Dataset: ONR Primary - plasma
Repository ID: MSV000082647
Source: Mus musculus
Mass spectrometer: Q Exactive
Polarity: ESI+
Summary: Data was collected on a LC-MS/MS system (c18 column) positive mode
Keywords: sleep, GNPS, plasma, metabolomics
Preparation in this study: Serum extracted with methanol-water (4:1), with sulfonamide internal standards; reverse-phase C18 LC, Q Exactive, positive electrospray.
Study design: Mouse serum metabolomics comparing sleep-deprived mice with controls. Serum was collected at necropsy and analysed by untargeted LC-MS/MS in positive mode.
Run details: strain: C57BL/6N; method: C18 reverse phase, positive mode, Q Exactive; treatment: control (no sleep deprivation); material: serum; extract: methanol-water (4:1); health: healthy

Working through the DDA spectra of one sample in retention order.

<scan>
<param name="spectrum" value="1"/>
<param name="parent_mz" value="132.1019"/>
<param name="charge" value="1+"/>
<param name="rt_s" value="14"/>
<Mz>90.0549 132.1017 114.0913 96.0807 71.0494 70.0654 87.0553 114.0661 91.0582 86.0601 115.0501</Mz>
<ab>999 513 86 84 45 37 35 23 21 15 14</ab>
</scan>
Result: Assigned ions: 114.0913 C6H12NO+, 96.0807 C6H10N+, 90.0549 C3H8NO2+, 71.0494 C4H7O+. Ion C6H14NO2+, likely [M+H]+ of C6H13NO2; structure open. Likely class: Carboxylic acids and derivatives. Estimated probability 0.95.
Candidates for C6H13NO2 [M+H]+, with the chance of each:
2-(propan-2-ylamino)propanoic acid, CC(C)NC(C)C(=O)O 0.05
Leucine, CC(C)CC(N)C(=O)O 0.05
none of these 0.90

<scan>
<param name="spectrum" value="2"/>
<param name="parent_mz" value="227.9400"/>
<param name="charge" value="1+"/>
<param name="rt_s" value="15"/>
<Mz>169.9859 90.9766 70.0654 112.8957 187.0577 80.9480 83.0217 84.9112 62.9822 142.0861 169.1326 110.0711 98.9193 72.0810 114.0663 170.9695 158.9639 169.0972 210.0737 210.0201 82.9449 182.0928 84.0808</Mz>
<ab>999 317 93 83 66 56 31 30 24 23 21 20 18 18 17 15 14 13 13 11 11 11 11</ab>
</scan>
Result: No annotation.

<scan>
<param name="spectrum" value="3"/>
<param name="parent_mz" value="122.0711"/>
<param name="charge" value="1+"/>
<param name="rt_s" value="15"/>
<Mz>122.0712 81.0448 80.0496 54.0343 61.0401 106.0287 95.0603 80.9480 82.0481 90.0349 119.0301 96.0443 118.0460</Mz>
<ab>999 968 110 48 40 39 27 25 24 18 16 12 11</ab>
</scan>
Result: Peaks explained: 81.0448 C4H5N2+, 80.0496 C5H6N+, 54.0343 C3H4N+. Ion formula C6H8N3+; adduct and structure open. Estimated probability 1.00.

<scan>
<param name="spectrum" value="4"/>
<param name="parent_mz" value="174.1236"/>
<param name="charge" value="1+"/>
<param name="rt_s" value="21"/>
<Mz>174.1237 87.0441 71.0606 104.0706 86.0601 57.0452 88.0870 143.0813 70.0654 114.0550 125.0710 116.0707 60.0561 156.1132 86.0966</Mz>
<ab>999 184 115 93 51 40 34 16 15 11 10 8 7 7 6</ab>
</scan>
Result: Fragments: 104.0706 C4H10NO2+, 87.0441 C4H7O2+, 71.0606 C3H7N2+. Ion C7H16N3O2+, likely [M+H]+ of C7H15N3O2; structure open. Estimated probability 0.91.
Candidates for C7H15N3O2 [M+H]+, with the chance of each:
4-[[amino(dimethylamino)methylidene]amino]butanoic acid, CN(C)C(N)=NCCCC(=O)O 0.13
none of these 0.87

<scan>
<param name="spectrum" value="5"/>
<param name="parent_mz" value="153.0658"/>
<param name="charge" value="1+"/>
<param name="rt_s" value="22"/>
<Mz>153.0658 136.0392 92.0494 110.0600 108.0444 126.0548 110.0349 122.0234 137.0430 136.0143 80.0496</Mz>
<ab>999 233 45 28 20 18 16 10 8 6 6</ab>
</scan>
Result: Peaks explained: 136.0392 C7H6NO2+, 110.0600 C6H8NO+, 92.0494 C6H6N+. N1-Methyl-2-pyridone-5-carboxamide, Cn1cc(C(N)=O)ccc1=O; C7H8N2O2, [M+H]+. No standard was run. Likely class: Pyridines and derivatives. Estimated probability 0.94.
Candidates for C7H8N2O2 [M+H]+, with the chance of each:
N1-Methyl-2-pyridone-5-carboxamide, Cn1cc(C(N)=O)ccc1=O 0.94
none of these 0.06

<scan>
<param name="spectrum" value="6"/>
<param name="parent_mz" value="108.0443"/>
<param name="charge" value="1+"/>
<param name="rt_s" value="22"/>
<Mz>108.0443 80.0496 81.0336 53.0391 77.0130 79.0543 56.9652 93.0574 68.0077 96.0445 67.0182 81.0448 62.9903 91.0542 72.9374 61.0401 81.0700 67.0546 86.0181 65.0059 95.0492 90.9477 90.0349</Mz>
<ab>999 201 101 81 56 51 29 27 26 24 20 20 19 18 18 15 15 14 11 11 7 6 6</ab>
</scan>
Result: Assigned ions: 81.0336 C5H5O+, 80.0496 C5H6N+, 67.0182 C4H3O+, 53.0391 C4H5+. Ion formula C6H6NO+; adduct and structure open. Possibly formed in the source. Estimated probability 1.00.

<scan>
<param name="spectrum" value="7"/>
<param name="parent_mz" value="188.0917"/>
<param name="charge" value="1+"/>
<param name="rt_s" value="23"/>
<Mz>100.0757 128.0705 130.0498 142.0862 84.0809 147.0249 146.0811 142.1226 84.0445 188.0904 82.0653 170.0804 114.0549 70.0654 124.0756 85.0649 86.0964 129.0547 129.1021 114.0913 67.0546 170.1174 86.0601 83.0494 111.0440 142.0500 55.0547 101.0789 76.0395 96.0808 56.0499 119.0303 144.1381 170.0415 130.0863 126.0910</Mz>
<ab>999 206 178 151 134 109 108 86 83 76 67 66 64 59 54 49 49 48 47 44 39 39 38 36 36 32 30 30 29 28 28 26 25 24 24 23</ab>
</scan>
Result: Peaks explained: 146.0811 C6H12NO3+, 142.0862 C7H12NO2+, 130.0498 C5H8NO3+, 128.0705 C6H10NO2+, 100.0757 C5H10NO+, 84.0809 C5H10N+. Ion C8H14NO4+, likely [M+H]+ of C8H13NO4; structure open. Estimated probability 0.79.

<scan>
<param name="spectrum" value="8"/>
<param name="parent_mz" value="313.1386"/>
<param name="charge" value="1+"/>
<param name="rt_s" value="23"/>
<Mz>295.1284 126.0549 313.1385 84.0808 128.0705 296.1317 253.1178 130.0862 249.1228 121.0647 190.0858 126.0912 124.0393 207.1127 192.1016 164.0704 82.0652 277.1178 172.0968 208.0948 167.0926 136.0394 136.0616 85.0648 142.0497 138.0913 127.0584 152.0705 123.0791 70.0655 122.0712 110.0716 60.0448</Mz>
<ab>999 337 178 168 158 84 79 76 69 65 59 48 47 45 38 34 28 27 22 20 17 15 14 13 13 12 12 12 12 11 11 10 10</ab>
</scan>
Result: Assigned ions: 295.1284 C14H19N2O5+, 253.1178 C12H17N2O4+, 130.0862 C6H12NO2+, 128.0705 C6H10NO2+, 126.0549 C6H8NO2+, 84.0808 C5H10N+. Ion C14H21N2O6+, likely [M+H]+ of C14H20N2O6; structure open. Likely class: Carboxylic acids and derivatives. Estimated probability 0.90.

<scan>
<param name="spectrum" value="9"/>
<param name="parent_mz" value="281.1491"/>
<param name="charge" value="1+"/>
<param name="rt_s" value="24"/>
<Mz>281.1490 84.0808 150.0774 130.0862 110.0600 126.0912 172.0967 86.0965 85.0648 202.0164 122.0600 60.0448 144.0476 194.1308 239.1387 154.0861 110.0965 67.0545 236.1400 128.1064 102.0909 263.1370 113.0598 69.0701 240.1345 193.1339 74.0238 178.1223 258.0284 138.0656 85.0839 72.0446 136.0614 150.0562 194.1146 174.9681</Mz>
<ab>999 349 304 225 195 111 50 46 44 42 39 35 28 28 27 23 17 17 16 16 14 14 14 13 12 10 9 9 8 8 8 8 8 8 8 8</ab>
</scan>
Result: Main product ions: 130.0862 C6H12NO2+, 110.0600 C6H8NO+, 84.0808 C5H10N+. Ion formula C14H21N2O4+; adduct and structure open. Likely class: Carboxylic acids and derivatives. Estimated probability 0.99.

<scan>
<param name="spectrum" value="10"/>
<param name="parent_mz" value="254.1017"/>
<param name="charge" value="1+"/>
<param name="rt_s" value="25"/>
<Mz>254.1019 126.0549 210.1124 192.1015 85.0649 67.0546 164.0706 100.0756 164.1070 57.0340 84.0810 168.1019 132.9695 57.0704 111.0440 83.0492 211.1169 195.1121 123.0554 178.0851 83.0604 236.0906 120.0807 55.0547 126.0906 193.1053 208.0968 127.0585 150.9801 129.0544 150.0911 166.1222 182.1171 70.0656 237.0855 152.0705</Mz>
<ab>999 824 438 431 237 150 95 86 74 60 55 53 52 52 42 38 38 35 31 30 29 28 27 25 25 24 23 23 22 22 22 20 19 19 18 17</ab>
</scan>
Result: Fragment formulas: 210.1124 C11H16NO3+, 192.1015 C11H14NO2+, 126.0549 C6H8NO2+. Ion formula C12H16NO5+; adduct and structure open. Estimated probability 0.98.

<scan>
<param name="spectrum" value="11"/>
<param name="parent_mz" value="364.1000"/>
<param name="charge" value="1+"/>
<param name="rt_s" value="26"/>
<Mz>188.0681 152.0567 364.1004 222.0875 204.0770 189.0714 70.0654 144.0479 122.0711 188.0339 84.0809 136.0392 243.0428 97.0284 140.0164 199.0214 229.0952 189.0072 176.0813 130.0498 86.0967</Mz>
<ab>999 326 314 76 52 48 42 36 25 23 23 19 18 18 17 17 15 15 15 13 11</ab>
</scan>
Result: Unknown.

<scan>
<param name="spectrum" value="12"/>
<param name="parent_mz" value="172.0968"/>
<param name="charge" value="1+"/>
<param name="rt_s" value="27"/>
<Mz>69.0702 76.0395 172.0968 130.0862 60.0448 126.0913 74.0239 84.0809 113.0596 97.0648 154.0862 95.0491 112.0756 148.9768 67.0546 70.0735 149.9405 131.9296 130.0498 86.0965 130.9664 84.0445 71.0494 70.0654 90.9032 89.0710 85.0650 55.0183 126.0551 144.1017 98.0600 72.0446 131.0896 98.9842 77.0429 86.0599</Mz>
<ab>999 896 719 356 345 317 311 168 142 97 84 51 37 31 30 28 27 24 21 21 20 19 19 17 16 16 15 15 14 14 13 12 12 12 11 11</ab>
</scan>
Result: Fragments: 130.0862 C6H12NO2+, 126.0913 C7H12NO+, 84.0809 C5H10N+, 76.0395 C2H6NO2+, 74.0239 C2H4NO2+, 69.0702 C5H9+. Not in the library, but it fragments like 3,4,5,6-Tetrahydrohippuric acid (O=C(O)C=NC(=O)C1CCCCC1) offset by -12.0000 = -C. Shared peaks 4, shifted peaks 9. Formula C8H13NO3, [M+H]+. The link is tentative.

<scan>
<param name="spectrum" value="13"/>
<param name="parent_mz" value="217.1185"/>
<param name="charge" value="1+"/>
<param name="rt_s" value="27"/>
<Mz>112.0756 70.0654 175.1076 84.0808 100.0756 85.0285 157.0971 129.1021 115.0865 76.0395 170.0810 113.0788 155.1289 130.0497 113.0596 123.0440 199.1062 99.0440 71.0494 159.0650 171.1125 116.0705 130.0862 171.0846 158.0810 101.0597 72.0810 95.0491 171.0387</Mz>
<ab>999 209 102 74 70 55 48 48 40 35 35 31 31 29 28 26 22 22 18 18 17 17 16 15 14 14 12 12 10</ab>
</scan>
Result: Peaks explained: 175.1076 C7H15N2O3+, 112.0756 C6H10NO+, 70.0654 C4H8N+. [M+H]+, C9H16N2O4, CC(=O)NCCCC(NC(C)=O)C(=O)O, 2,5-Bis(acetylamino)pentanoic acid [level 2]. Belongs to Carboxylic acids and derivatives.

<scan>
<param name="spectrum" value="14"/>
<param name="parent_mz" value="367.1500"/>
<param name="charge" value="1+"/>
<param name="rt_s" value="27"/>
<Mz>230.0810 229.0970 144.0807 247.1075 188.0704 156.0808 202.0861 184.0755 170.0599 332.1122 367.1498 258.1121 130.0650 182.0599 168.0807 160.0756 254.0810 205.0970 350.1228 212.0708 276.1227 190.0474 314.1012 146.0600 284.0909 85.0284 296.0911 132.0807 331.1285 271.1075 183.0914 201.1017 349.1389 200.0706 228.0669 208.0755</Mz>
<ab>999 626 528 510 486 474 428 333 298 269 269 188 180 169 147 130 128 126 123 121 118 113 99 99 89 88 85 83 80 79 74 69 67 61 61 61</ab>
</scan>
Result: Main product ions: 247.1075 C13H15N2O3+, 230.0810 C13H12NO3+, 229.0970 C13H13N2O2+, 144.0807 C10H10N+. Level 4: C17H22N2O7 | [M+H]+.

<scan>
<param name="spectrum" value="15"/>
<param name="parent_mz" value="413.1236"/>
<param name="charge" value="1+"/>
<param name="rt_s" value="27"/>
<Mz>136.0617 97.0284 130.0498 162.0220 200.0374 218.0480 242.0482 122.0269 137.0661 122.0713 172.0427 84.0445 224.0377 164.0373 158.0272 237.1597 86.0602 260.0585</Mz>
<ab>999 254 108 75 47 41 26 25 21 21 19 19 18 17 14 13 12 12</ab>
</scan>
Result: Ion C15H21N6O6S+, likely [M+H]+ of C15H20N6O6S; structure open. Likely class: 5'-deoxyribonucleosides. Estimated probability 0.99.
Candidates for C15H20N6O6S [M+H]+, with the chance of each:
CC(=O)NC(CSCC1OC(n2cnc3c(N)ncnc32)C(O)C1O)C(=O)O (in silico) 0.22
none of these 0.78

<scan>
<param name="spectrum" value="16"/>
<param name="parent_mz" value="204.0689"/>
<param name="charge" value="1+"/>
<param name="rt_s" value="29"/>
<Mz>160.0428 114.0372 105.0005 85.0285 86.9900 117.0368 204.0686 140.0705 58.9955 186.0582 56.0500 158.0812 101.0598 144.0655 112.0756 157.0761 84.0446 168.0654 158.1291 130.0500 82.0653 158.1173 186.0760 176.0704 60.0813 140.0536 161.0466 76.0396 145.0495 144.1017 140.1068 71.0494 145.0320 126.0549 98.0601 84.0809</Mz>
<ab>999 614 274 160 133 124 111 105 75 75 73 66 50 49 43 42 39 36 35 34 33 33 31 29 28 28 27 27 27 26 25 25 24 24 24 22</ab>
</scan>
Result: Peaks explained: 160.0428 C6H10NO2S+, 114.0372 C5H8NS+, 105.0005 C3H5O2S+, 85.0285 C4H5O2+. Best ion formula, uncertain: C8H14NO3S+. Estimated probability 0.70.

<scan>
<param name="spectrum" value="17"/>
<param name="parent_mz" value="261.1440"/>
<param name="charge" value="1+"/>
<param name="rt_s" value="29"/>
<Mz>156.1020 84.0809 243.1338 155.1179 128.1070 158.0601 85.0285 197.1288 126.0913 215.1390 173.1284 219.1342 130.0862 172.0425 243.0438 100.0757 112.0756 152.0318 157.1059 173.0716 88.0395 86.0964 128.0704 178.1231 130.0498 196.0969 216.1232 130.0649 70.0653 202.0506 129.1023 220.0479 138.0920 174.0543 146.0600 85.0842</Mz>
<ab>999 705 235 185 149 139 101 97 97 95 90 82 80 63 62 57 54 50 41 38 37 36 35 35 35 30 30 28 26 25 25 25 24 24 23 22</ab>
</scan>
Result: Ion C11H21N2O5+, likely [M+H]+ of C11H20N2O5; structure open. Likely class: Carboxylic acids and derivatives. Estimated probability 0.94.
Candidates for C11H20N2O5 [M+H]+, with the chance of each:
CC(=O)NC(CCCCNC(=O)C(C)O)C(=O)O (in silico) 0.13
none of these 0.87

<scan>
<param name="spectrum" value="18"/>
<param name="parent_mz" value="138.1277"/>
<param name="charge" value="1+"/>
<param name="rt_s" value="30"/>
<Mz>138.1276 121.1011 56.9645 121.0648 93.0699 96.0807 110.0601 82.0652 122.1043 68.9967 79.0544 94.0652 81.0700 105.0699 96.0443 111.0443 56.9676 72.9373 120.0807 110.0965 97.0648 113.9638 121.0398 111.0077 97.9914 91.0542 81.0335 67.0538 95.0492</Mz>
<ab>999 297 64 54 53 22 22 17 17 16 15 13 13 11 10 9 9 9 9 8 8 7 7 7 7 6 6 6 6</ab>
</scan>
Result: Fragment formulas: 121.1011 C9H13+, 93.0699 C7H9+. Ion formula C9H16N+; adduct and structure open. Estimated probability 0.95.
